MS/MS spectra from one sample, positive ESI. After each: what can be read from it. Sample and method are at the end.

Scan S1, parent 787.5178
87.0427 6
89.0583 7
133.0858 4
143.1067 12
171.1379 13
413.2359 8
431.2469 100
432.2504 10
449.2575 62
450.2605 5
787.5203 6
Unassigned. Observed at 410 s.

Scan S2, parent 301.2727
57.0703 68 C4H9+
67.0546 47 C5H7+
69.0702 67 C5H9+
71.0858 62 C5H11+
81.0700 91 C6H9+
83.0856 68 C6H11+
85.1012 38 C6H13+
93.0699 43 C7H9+
95.0855 100 C7H11+
97.1012 62 C7H13+
107.0855 46 C8H11+
109.1012 56 C8H13+
121.1012 64 C9H13+
135.1168 56 C10H15+
149.1325 41 C11H17+
163.1480 45 C12H19+
247.2418 42 C18H31+
265.2525 31 C18H33O+
Likely formula C18H36O3 ([M+H]+, ion C18H37O3+). Observed at 410 s.
Chance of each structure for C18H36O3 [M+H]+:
  13% 18-hydroxyoctadecanoic acid, O=C(O)CCCCCCCCCCCCCCCCCO
  7% 10(S)-Hydroxyoctadecanoic acid, CCCCCCCCC(O)CCCCCCCCC(=O)O
  80% something else

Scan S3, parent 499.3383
57.0704 1 C4H9+
71.0857 1 C5H11+
81.0699 2 C6H9+
85.1013 1 C6H13+
87.0441 1 C4H7O2+
89.0597 3
95.0856 2 C7H11+
103.0390 2 C4H7O3+
107.0854 1 C8H11+
109.1011 1 C8H13+
119.0859 1 C9H11+
133.0861 2
156.1382 2
187.0728 1 C10H12NaO2+
335.2556 3 C19H36NaO3+
481.3286 19 C29H46NaO4+
482.3327 3
499.3391 100 precursor
Likely formula C29H48O5 ([M+Na]+, ion C29H48NaO5+). Observed at 411 s.
Chance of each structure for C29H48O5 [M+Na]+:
  21% CC1=C(C)C(=O)C(CCC(C)(O)CCCC(C)CCCC(C)CCCC(C)C(=O)O)=C(C)C1=O
  9% Cc1c(C)c2c(c(C)c1O)CCC(C)(CCCC(C)CCCC(C)(O)CCCC(C)C(=O)O)O2 (in silico)
  70% something else

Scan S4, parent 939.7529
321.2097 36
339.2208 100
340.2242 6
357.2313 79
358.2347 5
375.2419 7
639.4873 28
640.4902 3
No confident match or formula. Observed at 413 s.

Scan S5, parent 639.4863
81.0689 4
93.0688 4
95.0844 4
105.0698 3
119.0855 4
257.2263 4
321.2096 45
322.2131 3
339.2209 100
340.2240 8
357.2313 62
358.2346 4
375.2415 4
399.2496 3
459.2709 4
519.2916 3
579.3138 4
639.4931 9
Unassigned. Observed at 413 s.

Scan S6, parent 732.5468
57.0704 26 C4H9+
69.0702 3
71.0858 23 C5H11+
73.0651 9 C4H9O+
83.0857 2
85.1013 16 C6H13+
87.0442 11 C4H7O2+
89.0598 100 C4H9O2+
97.1013 4
99.1169 3
111.1169 2
117.0910 8 C6H13O2+
131.0704 3
133.0860 46 C6H13O3+
177.1122 12 C8H17O4+
257.2471 4
355.2636 3
447.3466 2
Likely formula C36H74O13 ([M+NH4]+, ion C36H78NO13+). Likely class: Organooxygen compounds. Observed at 414 s.
Chance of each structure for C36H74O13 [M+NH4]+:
  46% CCCCCCCCCCCCOCCOCCOCCOCCOCCOCCOCCOCCOCCOCCOCCOCCO
  54% something else

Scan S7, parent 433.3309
85.0648 6 C5H9O+
89.0597 4
95.0854 3 C7H11+
107.0855 4 C8H11+
113.0597 5
121.1011 4 C9H13+
147.1168 9 C11H15+
159.1168 6 C12H15+
161.1325 16 C12H17+
173.1325 5 C13H17+
255.2105 54 C19H27+
256.2141 4
271.2054 3 C19H27O+
273.2209 100 C19H29O+
274.2242 8
357.2786 5
415.3203 21
433.3313 11 precursor
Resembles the [M+H]+ spectrum of Tigogenin (CC1CCC2(OC1)OC1CC3C4CCC5CC(O)CCC5(C)C4CCC3(C)C1C2C, m/z 417.3363); the precursor differs by +O. That gives C27H44O4 ([M+H]+). The link is tentative. Observed at 415 s.

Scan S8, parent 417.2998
69.0702 9 C5H9+
81.0700 14 C6H9+
83.0856 7 C6H11+
93.0699 6 C7H9+
95.0855 13 C7H11+
107.0856 7 C8H11+
109.1012 8 C8H13+
120.0113 15
121.1011 7 C9H13+
137.0598 20 C8H9O2+
149.0961 17 C10H13O+
163.1118 7 C11H15O+
165.0911 100 C10H13O2+
177.0910 15 C11H13O2+
191.1066 11 C12H15O2+
203.1065 10 C13H15O2+
205.1223 16 C13H17O2+
399.2888 16 C26H39O3+
The ion is C26H41O4+. Observed at 415 s.

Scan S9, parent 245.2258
67.0546 11 C5H7+
81.0699 20 C6H9+
91.0541 23 C7H7+
93.0699 14 C7H9+
95.0855 20 C7H11+
105.0698 18 C8H9+
107.0854 11 C8H11+
109.1012 11 C8H13+
119.0855 33 C9H11+
121.1011 20 C9H13+
133.1011 47 C10H13+
135.1168 11 C10H15+
147.1168 26 C11H15+
149.1326 11 C11H17+
161.1325 27 C12H17+
163.1481 12 C12H19+
175.1480 16 C13H19+
245.2261 100 precursor
Level 4: C18H29+. Observed at 424 s.

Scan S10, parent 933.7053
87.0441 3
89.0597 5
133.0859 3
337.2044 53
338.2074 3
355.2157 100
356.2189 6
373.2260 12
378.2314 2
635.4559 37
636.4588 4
No annotation. Observed at 424 s.

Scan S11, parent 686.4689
57.0703 4 C4H9+
59.0496 5 C3H7O+
71.0858 4
73.0287 26 C3H5O2+
81.0700 2
85.1012 2
87.0441 6 C4H7O2+
89.0597 15 C4H9O2+
95.0856 3
117.0546 6 C5H9O3+
133.0859 8 C6H13O3+
177.1123 2
227.2007 100 C14H27O2+
228.2038 6
253.2158 4
254.2193 3
Likely formula C33H64O13 ([M+NH4]+, ion C33H68NO13+). Observed at 425 s.
Chance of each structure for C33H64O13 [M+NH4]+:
  34% CCCCCCCCCCCC(=O)OCCOCCOCCOCCOCCOCCOCCOCCOCCOCC(=O)OC
  26% CCCCCCCCCCCC(=O)OCCOCCOCCOCCOCCOCCOCCOCCOCCOCCC(=O)O
  40% something else

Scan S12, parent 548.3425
67.0545 7 C5H7+
69.0702 9 C5H9+
81.0700 9 C6H9+
89.0597 9 C4H9O2+
91.0542 11 C7H7+
93.0699 6 C7H9+
95.0855 12 C7H11+
105.0699 15 C8H9+
107.0855 6 C8H11+
109.1012 5 C8H13+
119.0855 19 C9H11+
121.1011 5 C9H13+
133.1011 15 C10H13+
147.1168 25 C11H15+
161.1325 13 C12H17+
175.1481 9 C13H19+
231.2107 100 C17H27+
232.2141 8
Best ion formula, uncertain: C27H50NO10+. Observed at 425 s.

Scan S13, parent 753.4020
67.0545 59 C5H7+
79.0544 57 C6H7+
81.0700 92 C6H9+
89.0597 77
91.0542 57 C7H7+
93.0699 90 C7H9+
95.0855 100 C7H11+
105.0698 51 C8H9+
107.0855 69 C8H11+
119.0855 63 C9H11+
121.1011 61 C9H13+
131.0855 48 C10H11+
133.1011 57 C10H13+
147.1168 46 C11H15+
513.3174 46
573.3397 45
693.3834 44
753.4023 76 precursor
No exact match. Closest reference: 3-Ara-28-Glc-Bayogenin, CC1(C)CCC2(C(=O)OC3OC(CO)C(O)C(O)C3O)CCC3(C)C(=CCC4C5(C)CC(O)C(OC6OCC(O)C(O)C6O)C(C)(CO)C5CCC43C)C2C1 ([M+H]+ 783.4525), shifted by -30.0470 (-C2H6). That gives C39H60O14 ([M+H]+). The link is tentative. Observed at 426 s.

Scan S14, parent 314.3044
57.0703 3
69.0702 12 C5H9+
71.0858 3
86.0965 16 C5H12N+
95.0855 2
104.1069 100 C5H14NO+
149.0597 4
314.3045 17 precursor
Likely formula C19H39NO2 ([M+H]+, ion C19H40NO2+). Observed at 428 s.
Chance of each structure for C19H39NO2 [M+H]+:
  16% N-[(2R)-1-hydroxy-3-methylbutan-2-yl]tetradecanamide, CCCCCCCCCCCCCC(=O)NC(CO)C(C)C
  84% something else

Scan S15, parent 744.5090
57.0703 4
71.0858 4
85.1013 2
87.0441 6 C4H7O2+
89.0598 20 C4H9O2+
95.0856 2
103.0390 13 C4H7O3+
133.0859 12 C6H13O3+
177.1122 3
255.2318 100 C16H31O2+
256.2351 7
Likely formula C36H70O14 ([M+NH4]+, ion C36H74NO14+). Observed at 437 s.
Chance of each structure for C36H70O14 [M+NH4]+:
  16% CCCCCCCCCCCCCC(=O)OCCOCCOCCOCCOCCOCCOCCOCCOCCOCCOCC(=O)O (in silico)
  84% something else

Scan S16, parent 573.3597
57.0703 2 C4H9+
71.0859 3 C5H11+
73.0287 3 C3H5O2+
81.0700 2 C6H9+
85.1013 1 C6H13+
87.0441 2 C4H7O2+
89.0598 6 C4H9O2+
95.0855 3 C7H11+
109.1011 1 C8H13+
121.1012 2 C9H13+
133.0859 3 C6H13O3+
247.2060 1 C17H27O+
291.2314 1 C19H31O2+
305.1569 2 C12H26NaO7+
319.1360 6 C12H24NaO8+
363.1628 11 C14H28NaO9+
515.3557 8
573.3614 100 precursor
Likely formula C28H54O10 ([M+Na]+, ion C28H54NaO10+). Observed at 439 s.
Chance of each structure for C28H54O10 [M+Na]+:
  11% CCCCCCCCCCCCCC(=O)OCCOCCOCCOCCOCCOCCOCC(=O)O (in silico)
  89% something else

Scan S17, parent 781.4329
67.0546 40 C5H7+
79.0546 28 C6H7+
81.0700 60 C6H9+
87.0441 45 C4H7O2+
89.0597 100 C4H9O2+
91.0543 34 C7H7+
93.0699 47 C7H9+
95.0855 55 C7H11+
105.0700 29 C8H9+
107.0854 39 C8H11+
109.1012 32 C8H13+
119.0855 32 C9H11+
121.1012 43 C9H13+
131.0853 29 C10H11+
133.0859 57 C6H13O3+
133.1008 33 C10H13+
541.3464 25
781.4276 28 precursor
Best formula C41H64O14 as [M+H]+; not identified further. Observed at 446 s.

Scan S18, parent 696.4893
57.0703 6 C4H9+
67.0545 5 C5H7+
71.0858 6 C5H11+
73.0287 5 C3H5O2+
81.0700 7 C6H9+
85.1013 4 C6H13+
87.0441 9 C4H7O2+
89.0597 27 C4H9O2+
93.0698 5 C7H9+
95.0855 8 C7H11+
107.0855 4 C8H11+
109.1012 5 C8H13+
133.0859 15 C6H13O3+
177.1125 4 C8H17O4+
215.1278 47 C11H19O4+
227.2006 100 C14H27O2+
228.2040 7
259.1536 4 C13H23O5+
Likely formula C35H66O12 ([M+NH4]+, ion C35H70NO12+). Observed at 448 s.
Chance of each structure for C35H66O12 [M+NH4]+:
  14% CCCCCCCCCCCC(=O)OCCOCCOCCOCCOCCOCCOCCOC(=O)CCCCCCCC(=O)O (in silico)
  4% C#CCOCCOCCOCCOCCOCCOCCOCCOCCOCCOCCOC(=O)CCCCCCCCCCC
  82% something else

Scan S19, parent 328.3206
57.0704 3 C4H9+
69.0702 12 C5H9+
71.0858 2 C5H11+
86.0965 16
95.0855 2 C7H11+
104.1070 100 C5H14NO+
105.1102 2
328.3207 17 precursor
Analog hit: Pentadecanoyl Ethanolamide | CCCCCCCCCCCCCCC(=O)NCCO | [M+H]+ | delta +42.0470 | +C3H6. So [M+H]+ of C20H41NO2. Most simply C3H6 more (longer chain), position undetermined. The link is tentative. Observed at 449 s.

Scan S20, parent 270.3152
55.0547 1
57.0704 32 C4H9+
69.0702 1
71.0858 27 C5H11+
73.0650 1
81.0700 1
83.0857 1
85.1013 16 C6H13+
95.0855 2
109.1011 1
135.0038 2
270.3153 100 precursor
The ion is C18H40N+. Observed at 451 s.

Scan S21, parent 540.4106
57.0704 31 C4H9+
59.0496 37 C3H7O+
71.0858 39 C5H11+
73.0285 14 C3H5O2+
81.0701 16 C6H9+
85.1014 29 C6H13+
87.0443 16 C4H7O2+
89.0597 100 C4H9O2+
107.0855 8 C8H11+
115.0755 10 C6H11O2+
117.0546 9 C5H9O3+
117.0911 13 C6H13O2+
123.1171 8 C9H15+
133.0859 38 C6H13O3+
177.1126 12 C8H17O4+
227.2005 62 C14H27O2+
340.3220 14
447.3475 10
Likely formula C27H54O9 ([M+NH4]+, ion C27H58NO9+). Observed at 451 s.
Chance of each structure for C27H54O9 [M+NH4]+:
  30% CCCCCCCCCCCC(=O)OCCOCCOCCOCCOCCOCCOCCOC
  70% something else

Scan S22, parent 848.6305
57.0703 18 C4H9+
59.0496 4 C3H7O+
67.0546 7 C5H7+
69.0702 4 C5H9+
71.0858 22 C5H11+
73.0650 10 C4H9O+
81.0700 7 C6H9+
85.1013 15 C6H13+
87.0441 22 C4H7O2+
89.0597 100 C4H9O2+
91.0543 6 C7H7+
93.0699 5 C7H9+
95.0855 4 C7H11+
117.0910 9 C6H13O2+
119.0853 4 C9H11+
133.0859 47 C6H13O3+
177.1122 15 C8H17O4+
447.3481 6 C28H47O4+
Likely formula C42H86O15 ([M+NH4]+, ion C42H90NO15+). Likely class: Organooxygen compounds. Observed at 453 s.
Chance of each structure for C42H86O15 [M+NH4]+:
  30% CCCCCCCCCCCCCCOCCOCCOCCOCCOCCOCCOCCOCCOCCOCCOCCOCCOCCOCCO
  70% something else

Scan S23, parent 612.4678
57.0704 8 C4H9+
67.0547 5 C5H7+
71.0858 7 C5H11+
73.0286 4 C3H5O2+
81.0701 7 C6H9+
85.1012 4
87.0441 6 C4H7O2+
89.0598 42 C4H9O2+
95.0855 9 C7H11+
109.1012 4
121.1011 4 C9H13+
133.0859 22 C6H13O3+
177.1125 6 C8H17O4+
227.2009 6 C14H27O2+
269.2473 100 C17H33O2+
270.2502 7
283.2627 36 C18H35O2+
284.2663 17
Likely formula C31H62O10 ([M+NH4]+, ion C31H66NO10+). Observed at 461 s.
Chance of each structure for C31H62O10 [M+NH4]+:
  17% CCCCCCCCCCCCCCC(=O)OCCOCCOCCOCCOCCOCCOCCOCCO (in silico)
  3% CC(C)CCCCCCCCCCCC(=O)OCCOCCOCCOCCOCCOCCOCCOCCO (in silico)
  80% something else

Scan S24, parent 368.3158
57.0704 9 C4H9+
58.0656 37 C3H8N+
60.0449 22 C2H6NO+
67.0546 8 C5H7+
69.0702 16 C5H9+
81.0700 11 C6H9+
83.0857 17 C6H11+
95.0857 15 C7H11+
97.1013 15 C7H13+
104.0706 53 C4H10NO2+
109.1013 10 C8H13+
111.1167 8 C8H15+
121.1014 8 C9H13+
135.1164 8 C10H15+
147.1170 7 C11H15+
308.2935 8 C20H38NO+
326.3055 19 C20H40NO2+
368.3162 100 precursor
The ion is C22H42NO3+. Observed at 465 s.

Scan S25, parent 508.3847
57.0704 14 C4H9+
71.0858 12 C5H11+
81.0701 12 C6H9+
83.0857 8 C6H11+
85.1013 8 C6H13+
89.0597 17 C4H9O2+
95.0856 15 C7H11+
103.0389 10 C4H7O3+
109.1012 9 C8H13+
143.1067 36 C8H15O2+
171.1380 51 C10H19O2+
199.1693 45 C12H23O2+
215.1800 7 C16H23+
227.2007 8 C14H27O2+
283.2628 100 C18H35O2+
284.2662 19
339.2675 8
357.2791 64
Likely formula C26H50O8 ([M+NH4]+, ion C26H54NO8+). Observed at 467 s.
Chance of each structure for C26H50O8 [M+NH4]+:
  26% CCCCCCCCCC(=O)OCCOCCOCCOCCOCCOC(=O)CCCCC
  19% CCCCCCCCCCCCCCCC(=O)OCCOCCOCCOCCOCC(=O)O
  6% CCCCCCCC(=O)OCCOCCOCCOCCOCCOC(=O)CCCCCCC
  49% something else

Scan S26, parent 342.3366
57.0704 3 C4H9+
69.0702 12 C5H9+
71.0859 2 C5H11+
86.0966 14 C5H12N+
104.1070 100 C5H14NO+
342.3371 16 precursor
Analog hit: Palmitoylethanolamide | CCCCCCCCCCCCCCCC(=O)NCCO | [M+H]+ | delta +42.0470 | +C3H6. Likely C21H43NO2, observed as [M+H]+. Reads as C3H6 more (longer chain). The scaffold is a hypothesis. Observed at 470 s.

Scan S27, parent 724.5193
57.0704 14 C4H9+
67.0546 9 C5H7+
69.0703 6 C5H9+
71.0858 14 C5H11+
73.0287 12 C3H5O2+
73.0652 8 C4H9O+
81.0702 6 C6H9+
85.1013 9 C6H13+
87.0441 20 C4H7O2+
89.0598 66 C4H9O2+
95.0856 10 C7H11+
109.1013 10 C8H13+
117.0913 6 C6H13O2+
133.0860 34 C6H13O3+
177.1123 12 C8H17O4+
199.1330 77 C11H19O3+
227.2008 100 C14H27O2+
228.2040 7
Likely formula C37H70O12 ([M+NH4]+, ion C37H74NO12+). Observed at 474 s.

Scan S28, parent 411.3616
81.0700 42 C6H9+
95.0855 100 C7H11+
107.0856 44 C8H11+
109.1013 93 C8H13+
119.0855 46 C9H11+
121.1011 42 C9H13+
123.1168 32 C9H15+
133.1012 48 C10H13+
135.1169 41 C10H15+
147.1168 41 C11H15+
149.1326 37 C11H17+
163.1482 37 C12H19+
175.1482 74 C13H19+
177.1638 47 C13H21+
189.1638 58 C14H21+
203.1795 92 C15H23+
393.3525 35
411.3599 52 precursor
Level 3: related to the [M+H-H2O]+ ion of Beta-Boswellic acid, CC1CCC2(C)CCC3(C)C(=CCC4C5(C)CCC(O)C(C)(C(=O)O)C5CCC43C)C2C1C, with -CO (-27.9949 Da). That gives C29H47O+. The formula is firmer than the structure. Observed at 476 s.

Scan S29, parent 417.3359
69.0702 15 C5H9+
97.0648 4 C6H9O+
107.0855 4
115.0755 5 C6H11O2+
121.1010 4 C9H13+
125.0962 11 C8H13O+
135.1168 4 C10H15+
145.1013 3 C11H13+
147.1169 9 C11H15+
159.1170 6 C12H15+
161.1326 38 C12H17+
163.1122 3
173.1327 4 C13H17+
255.2106 37 C19H27+
256.2139 3
273.2211 100 C19H29O+
274.2247 9
417.3365 16 precursor
C27H44O3, seen as [M+H]+. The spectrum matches Tigogenin, CC1CCC2(OC1)OC1CC3C4CCC5CC(O)CCC5(C)C4CCC3(C)C1C2C (MSI level 2). Observed at 481 s.

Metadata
Organism or sample type: Homo sapiens
MS platform: Q Exactive
Study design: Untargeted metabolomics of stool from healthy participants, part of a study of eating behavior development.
Material: stool
Clinical group: healthy
Extract: ethanol-water (9:1)
Method: C18 RP-UHPLC, Q Exactive, positive mode
Dataset: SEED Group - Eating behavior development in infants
